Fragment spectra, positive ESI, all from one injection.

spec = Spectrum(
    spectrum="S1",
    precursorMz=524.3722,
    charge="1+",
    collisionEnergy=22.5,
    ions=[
    (86.0965,52,"C5H12N+"),
    (104.1070,947,"C5H14NO+"),
    (184.0733,999,"C5H15NO4P+"),
    (506.3607,150,"C26H53NO6P+ loss of H2O"),
    (524.3708,780,"C26H55NO7P+ precursor")
]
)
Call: Fragments are those of a lysophosphatidylcholine. Mass fits LPC 18:0, C26H54NO7P, as [M+H]+. Retention time: 2.8 min.

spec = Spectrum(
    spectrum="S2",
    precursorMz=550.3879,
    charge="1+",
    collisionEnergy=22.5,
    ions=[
    (86.0966,52,"C5H12N+"),
    (88.1124,48,"C5H14N+"),
    (104.1069,979,"C5H14NO+"),
    (184.0734,999,"C5H15NO4P+"),
    (256.8898,170),
    (274.9002,73),
    (297.8517,43),
    (354.8658,259),
    (449.0203,46),
    (456.0364,43),
    (479.9736,48),
    (523.8567,49),
    (532.3753,79,"C28H55NO6P+ loss of H2O"),
    (550.3872,757,"C28H57NO7P+ precursor")
]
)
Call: lysophosphatidylcholine; LPC 20:1; C28H56NO7P; [M+H]+. Retention time: 2.9 min.

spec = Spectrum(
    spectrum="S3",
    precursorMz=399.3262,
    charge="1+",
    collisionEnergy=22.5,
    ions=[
    (69.0700,135,"C5H9+"),
    (115.0755,41,"C6H11O2+"),
    (129.0543,36),
    (158.9224,67),
    (180.9040,223),
    (181.1222,35),
    (217.1959,114,"C16H25+"),
    (250.0941,148),
    (255.2106,999,"C19H27+"),
    (282.8518,60),
    (285.2567,326,"C21H33+"),
    (300.8629,140),
    (381.3151,245,"C27H41O+ loss of H2O"),
    (399.3265,719,"C27H43O2+ precursor")
]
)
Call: The ion is C27H43O2+. Confidence 0.98. Retention time: 3.9 min.

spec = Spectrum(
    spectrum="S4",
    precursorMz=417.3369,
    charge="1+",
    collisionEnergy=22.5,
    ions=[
    (69.0701,46,"C5H9+"),
    (115.0755,43,"C6H11O2+"),
    (125.0960,21,"C8H13O+"),
    (161.1326,26,"C12H17+"),
    (255.2106,182,"C19H27+"),
    (273.2212,999,"C19H29O+"),
    (336.9066,33),
    (417.3360,409,"C27H45O3+ precursor")
]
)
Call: Neutral formula C27H44O3 ([M+H]+); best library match Tigogenin, SMILES CC1CCC2(OC1)OC1CC3C4CCC5CC(O)CCC5(C)C4CCC3(C)C1C2C. Class: Prenol lipids. Retention time: 4.0 min.

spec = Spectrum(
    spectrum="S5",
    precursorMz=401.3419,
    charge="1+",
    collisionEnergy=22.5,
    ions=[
    (88.1125,33),
    (89.0286,27),
    (97.0653,174,"C6H9O+"),
    (177.1279,121,"C12H17O+"),
    (219.0545,29),
    (257.1898,63,"C18H25O+"),
    (271.2053,29,"C19H27O+"),
    (274.9109,29),
    (300.9878,29),
    (365.3224,67,"C27H41+ loss of 2 H2O"),
    (383.3298,615,"C27H43O+ loss of H2O"),
    (401.3415,999,"C27H45O2+ precursor")
]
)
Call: The ion is C27H45O2+. Class: Steroids and steroid derivatives. Confidence 1.00. Retention time: 4.3 min.

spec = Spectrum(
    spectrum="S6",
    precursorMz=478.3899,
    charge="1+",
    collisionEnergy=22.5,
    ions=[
    (88.1121,999,"C5H14N+")
]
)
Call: The ion is C29H52NO4+. Confidence 0.97. Retention time: 4.4 min.

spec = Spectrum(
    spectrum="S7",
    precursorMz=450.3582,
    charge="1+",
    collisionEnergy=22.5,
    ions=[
    (59.0607,24),
    (60.0810,999,"C3H10N+"),
    (88.1119,29),
    (149.0236,67,"C8H5O3+"),
    (167.0337,23)
]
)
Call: The ion is C27H48NO4+. Confidence 0.97. Retention time: 4.6 min.

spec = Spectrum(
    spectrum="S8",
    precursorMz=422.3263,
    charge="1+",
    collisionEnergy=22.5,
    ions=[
    (57.0702,92,"C4H9+"),
    (71.0856,189,"C5H11+"),
    (113.1324,51,"C8H17+"),
    (149.0234,999,"C8H5O3+"),
    (167.0339,291,"C8H7O4+"),
    (279.1590,20)
]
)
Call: C25H44NO4+; most likely C25H40O4 as [M+NH4]+. No structure assigned. Class: Benzene and substituted derivatives. Confidence 0.94. Retention time: 4.6 min.

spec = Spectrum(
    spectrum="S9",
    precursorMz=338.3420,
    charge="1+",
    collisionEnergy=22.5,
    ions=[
    (60.0811,437,"C3H10N+"),
    (69.0700,70,"C5H9+"),
    (81.0700,62,"C6H9+"),
    (83.0856,208,"C6H11+"),
    (95.0857,116,"C7H11+"),
    (97.1012,190,"C7H13+"),
    (111.1170,116,"C8H15+"),
    (114.0915,52,"C6H12NO+"),
    (123.1169,51,"C9H15+"),
    (135.1171,121,"C10H15+"),
    (149.1328,66,"C11H17+"),
    (303.3056,210,"C22H39+ loss of H2O + NH3"),
    (321.3141,235,"C22H41O+ loss of NH3"),
    (338.3414,999,"C22H44NO+ precursor")
]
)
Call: [M+H]+ of FA 22:1 amide, C22H43NO. Confidence 0.96. Retention time: 4.9 min.

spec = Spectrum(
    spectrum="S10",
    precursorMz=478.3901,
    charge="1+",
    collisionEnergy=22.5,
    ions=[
    (88.1121,999,"C5H14N+"),
    (102.1277,31)
]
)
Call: The ion is C29H52NO4+. Confidence 0.97. Retention time: 5.3 min.

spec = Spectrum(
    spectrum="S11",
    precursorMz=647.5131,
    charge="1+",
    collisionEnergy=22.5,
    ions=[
    (184.0733,999,"C5H15NO4P+")
]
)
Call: C35H72N2O6P+; most likely C35H71N2O6P as [M+H]+. No structure assigned. Class: Sphingolipids. Confidence 1.00. Retention time: 5.4 min.

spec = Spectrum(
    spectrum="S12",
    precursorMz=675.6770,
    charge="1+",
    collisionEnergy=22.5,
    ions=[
    (95.0855,42,"C7H11+"),
    (97.1014,57,"C7H13+"),
    (107.0863,30),
    (135.1173,45,"C10H15+"),
    (303.3040,183,"C22H39+"),
    (321.3148,357,"C22H41O+"),
    (338.3413,999,"C22H44NO+"),
    (562.5114,35)
]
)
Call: The ion is C44H87N2O2+. Confidence 0.98. Retention time: 5.4 min.

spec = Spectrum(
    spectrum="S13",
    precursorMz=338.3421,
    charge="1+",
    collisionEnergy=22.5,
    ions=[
    (57.0702,78,"C4H9+"),
    (60.0810,78),
    (71.0857,79,"C5H11+"),
    (81.0700,79,"C6H9+"),
    (83.0855,143,"C6H11+"),
    (95.0855,114,"C7H11+"),
    (97.1012,153,"C7H13+"),
    (109.1012,83,"C8H13+"),
    (111.1169,120,"C8H15+"),
    (114.0914,92,"C6H12NO+"),
    (135.1169,86,"C10H15+"),
    (303.3045,256,"C22H39+ loss of H2O + NH3"),
    (321.3151,362,"C22H41O+ loss of NH3"),
    (338.3416,999,"C22H44NO+ precursor")
]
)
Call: Lipid FA 22:1 amide (C22H43NO, [M+H]+), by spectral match. Compound class: fatty acid amide. Retention time: 5.4 min.

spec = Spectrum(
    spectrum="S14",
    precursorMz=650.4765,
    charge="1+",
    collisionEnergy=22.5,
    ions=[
    (88.1122,26),
    (102.1278,27),
    (184.0733,999,"C5H15NO4P+"),
    (436.8831,21)
]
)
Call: Fragments are those of a phosphatidylcholine. Mass fits PC 26:0, C34H68NO8P, as [M+H]+. Only the total of carbons and double bonds is known. Retention time: 5.6 min.

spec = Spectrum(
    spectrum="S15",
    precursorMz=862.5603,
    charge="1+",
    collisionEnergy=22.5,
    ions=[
    (81.0700,43,"C6H9+"),
    (95.0858,51,"C7H11+"),
    (105.0699,34),
    (109.1008,34),
    (131.0860,38),
    (153.0381,29),
    (177.1638,57,"C13H21+"),
    (261.2052,32),
    (363.2892,999,"C23H39O3+"),
    (385.2741,915,"C25H37O3+"),
    (589.3010,35),
    (598.7692,36)
]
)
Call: The ion is C48H81NO10P+. Class: Glycerophospholipids. Confidence 0.98. Retention time: 5.8 min.

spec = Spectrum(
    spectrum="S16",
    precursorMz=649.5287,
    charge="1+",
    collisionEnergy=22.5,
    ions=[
    (184.0733,999,"C5H15NO4P+")
]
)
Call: sphingomyelin; SM 30:0;O2; C35H73N2O6P; [M+H]+. Retention time: 5.8 min.

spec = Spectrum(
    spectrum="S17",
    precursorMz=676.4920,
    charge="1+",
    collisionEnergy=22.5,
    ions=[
    (184.0733,999,"C5H15NO4P+"),
    (382.8640,52),
    (676.4830,78,"C36H71NO8P+ precursor")
]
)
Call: phosphatidylcholine; PC 28:1; C36H70NO8P; [M+H]+. Retention time: 6.0 min.

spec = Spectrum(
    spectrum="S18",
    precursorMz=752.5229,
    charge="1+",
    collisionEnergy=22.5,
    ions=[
    (184.0733,999,"C5H15NO4P+"),
    (752.5147,58,"C42H75NO8P+ precursor")
]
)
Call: phosphatidylcholine; PC 34:5; C42H74NO8P; [M+H]+. Retention time: 6.2 min.

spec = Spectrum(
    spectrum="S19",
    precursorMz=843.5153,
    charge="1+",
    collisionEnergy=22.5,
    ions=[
    (120.9659,234),
    (145.8554,29),
    (339.2866,221,"C19H40NaO3+"),
    (385.2740,163,"C25H37O3+"),
    (407.2560,281),
    (408.9833,31),
    (459.2487,573),
    (505.2324,999),
    (549.1857,30),
    (843.5150,60,"C46H77NaO10P+ precursor")
]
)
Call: C46H77NaO10P+; most likely C46H77O10P as [M+Na]+. No structure assigned. Class: Glycerophospholipids. Confidence 0.98. Retention time: 6.4 min.

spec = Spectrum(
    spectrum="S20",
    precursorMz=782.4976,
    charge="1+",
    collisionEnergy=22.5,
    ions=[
    (69.0699,51,"C5H9+"),
    (79.9258,49),
    (81.0697,50,"C6H9+"),
    (95.0858,67,"C7H11+"),
    (148.1192,49),
    (211.0468,55),
    (313.2749,471,"C19H37O3+"),
    (344.2469,59),
    (597.4879,999)
]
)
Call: Fragments are those of a phosphatidylserine. Mass fits PS 36:5, C42H72NO10P, as [M+H]+. Retention time: 6.4 min.

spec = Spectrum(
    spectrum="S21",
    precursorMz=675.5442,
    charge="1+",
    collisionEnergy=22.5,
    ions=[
    (184.0733,999,"C5H15NO4P+")
]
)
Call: C37H76N2O6P+; most likely C37H75N2O6P as [M+H]+. No structure assigned. Confidence 0.95. Retention time: 6.4 min.

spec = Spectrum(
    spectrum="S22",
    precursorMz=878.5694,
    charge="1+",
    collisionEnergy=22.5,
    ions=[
    (86.0968,23),
    (184.0733,999,"C5H15NO4P+"),
    (264.2686,170,"C18H34N+"),
    (506.4909,48,"C33H64NO2+"),
    (518.4921,138,"C34H64NO2+"),
    (536.5027,148,"C34H66NO3+"),
    (878.5733,25,"C52H81NO8P+ precursor")
]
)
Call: Level 3: PC 44:12 | C52H80NO8P | [M+H]+. Retention time: 6.5 min.

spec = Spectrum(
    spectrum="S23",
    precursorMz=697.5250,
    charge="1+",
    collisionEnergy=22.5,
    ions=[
    (86.0967,216,"C5H12N+"),
    (96.0281,37),
    (146.9825,180,"C2H5NaO4P+"),
    (185.8864,37),
    (295.0606,44),
    (514.4588,947),
    (638.4512,999,"C34H66NNaO6P+ loss of C3H9N"),
    (697.5256,564,"C37H75N2NaO6P+ precursor")
]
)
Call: [M+Na]+ of SM 32:1;O2, C37H75N2O6P. Confidence 0.95. Retention time: 6.5 min.

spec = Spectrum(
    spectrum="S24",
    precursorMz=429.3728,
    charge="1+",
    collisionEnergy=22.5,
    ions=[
    (71.0856,49,"C5H11+"),
    (85.1012,48,"C6H13+"),
    (163.1118,206,"C11H15O+"),
    (165.0910,931,"C10H13O2+"),
    (175.1122,43,"C12H15O+"),
    (177.0920,51,"C11H13O2+"),
    (205.1224,149,"C13H17O2+"),
    (219.1379,51,"C14H19O2+"),
    (261.1838,36),
    (289.2154,39,"C19H29O2+"),
    (303.2316,48,"C20H31O2+"),
    (317.2455,35),
    (411.3606,38,"C29H47O+ loss of H2O"),
    (429.3726,999,"C29H49O2+ precursor")
]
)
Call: The ion is C29H49O2+. Class: Prenol lipids. Confidence 0.98. Retention time: 6.5 min.

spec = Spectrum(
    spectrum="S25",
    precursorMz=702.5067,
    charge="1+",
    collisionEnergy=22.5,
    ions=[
    (184.0733,999,"C5H15NO4P+"),
    (702.5060,40,"C38H73NO8P+ precursor")
]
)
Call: C38H73NO8P+; most likely C38H72NO8P as [M+H]+. No structure assigned. Class: Glycerophospholipids. Confidence 0.99. Retention time: 6.5 min.

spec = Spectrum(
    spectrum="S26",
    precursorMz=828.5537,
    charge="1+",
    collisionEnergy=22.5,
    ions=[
    (184.0733,999,"C5H15NO4P+")
]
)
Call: Level 3: PC 40:9 | C48H78NO8P | [M+H]+. Retention time: 6.5 min.

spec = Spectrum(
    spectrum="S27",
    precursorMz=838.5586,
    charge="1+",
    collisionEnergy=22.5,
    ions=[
    (339.2891,999,"C21H39O3+"),
    (339.3306,29),
    (385.2736,374),
    (561.4836,25)
]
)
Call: The ion is C46H81NO10P+. Class: Glycerophospholipids. Confidence 0.99. Retention time: 6.5 min.

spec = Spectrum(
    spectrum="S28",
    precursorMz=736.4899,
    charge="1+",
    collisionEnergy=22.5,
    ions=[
    (83.0856,23),
    (88.1121,78,"C5H14N+"),
    (95.0859,27),
    (121.1014,32),
    (123.1169,23),
    (131.0858,23),
    (184.0734,32),
    (201.1643,27),
    (311.2573,430,"C19H35O3+"),
    (328.2630,36),
    (328.7630,22),
    (534.2151,20),
    (595.4724,999,"C39H63O4+")
]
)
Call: Fragments are those of a phosphatidylethanolamine. Mass fits PE 36:6, C41H70NO8P, as [M+H]+. Retention time: 6.5 min.

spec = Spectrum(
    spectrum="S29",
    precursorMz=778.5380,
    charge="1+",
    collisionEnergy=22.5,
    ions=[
    (184.0733,999,"C5H15NO4P+"),
    (778.5410,52,"C44H77NO8P+ precursor")
]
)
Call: C44H77NO8P+; most likely C44H76NO8P as [M+H]+. No structure assigned. Class: Glycerophospholipids. Confidence 0.91. Retention time: 6.6 min.

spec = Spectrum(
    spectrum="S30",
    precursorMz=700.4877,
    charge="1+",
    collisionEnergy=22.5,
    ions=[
    (79.0115,35),
    (86.0968,259,"C5H12N+"),
    (146.9819,999,"C2H5NaO4P+"),
    (175.0614,48),
    (181.9921,54),
    (196.8188,48),
    (495.4413,333),
    (517.4205,625,"C31H58NaO4+"),
    (641.4183,588,"C33H63NaO8P+ loss of C3H9N"),
    (700.4906,576,"C36H72NNaO8P+ precursor")
]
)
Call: C36H72NO8P, seen as [M+Na]+: PC 28:0. Class: phosphatidylcholine. Retention time: 6.6 min.

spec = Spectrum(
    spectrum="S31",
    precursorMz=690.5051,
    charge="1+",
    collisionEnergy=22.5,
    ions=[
    (184.0732,999,"C5H15NO4P+"),
    (196.0733,25),
    (690.4976,69)
]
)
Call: Level 3: PC 29:1 | C37H72NO8P | [M+H]+. Retention time: 6.6 min.

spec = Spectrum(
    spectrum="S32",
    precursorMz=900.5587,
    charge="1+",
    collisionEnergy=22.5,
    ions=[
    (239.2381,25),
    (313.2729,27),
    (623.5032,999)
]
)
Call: [M+NH4]+ of PI 38:6, C47H79O13P (rule-based lipid annotation). Retention time: 6.6 min.

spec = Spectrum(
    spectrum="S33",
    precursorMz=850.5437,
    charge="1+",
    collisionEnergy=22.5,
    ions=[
    (95.0591,20),
    (102.1280,35),
    (121.1009,23),
    (258.0948,21),
    (285.2426,30),
    (313.2738,293,"C19H37O3+"),
    (331.3820,22),
    (367.2808,25),
    (385.0967,22),
    (511.4442,22),
    (573.4876,999,"C37H65O4+"),
    (597.6978,22)
]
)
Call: Fragments are those of a phosphatidylinositol. Mass fits PI 34:3, C43H77O13P, as [M+NH4]+. Retention time: 6.6 min.

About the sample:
Species: Homo sapiens
Mass spectrometer: Thermo Q Exactive Orbitrap
Time: 24 h
Material: HepG2 cells
Strain: HepG2
Treatment: untreated control
Method: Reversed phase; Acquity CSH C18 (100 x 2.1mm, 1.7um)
Run details: variable: Control
Study: Monophasic lipidomics extraction in cancer cell line
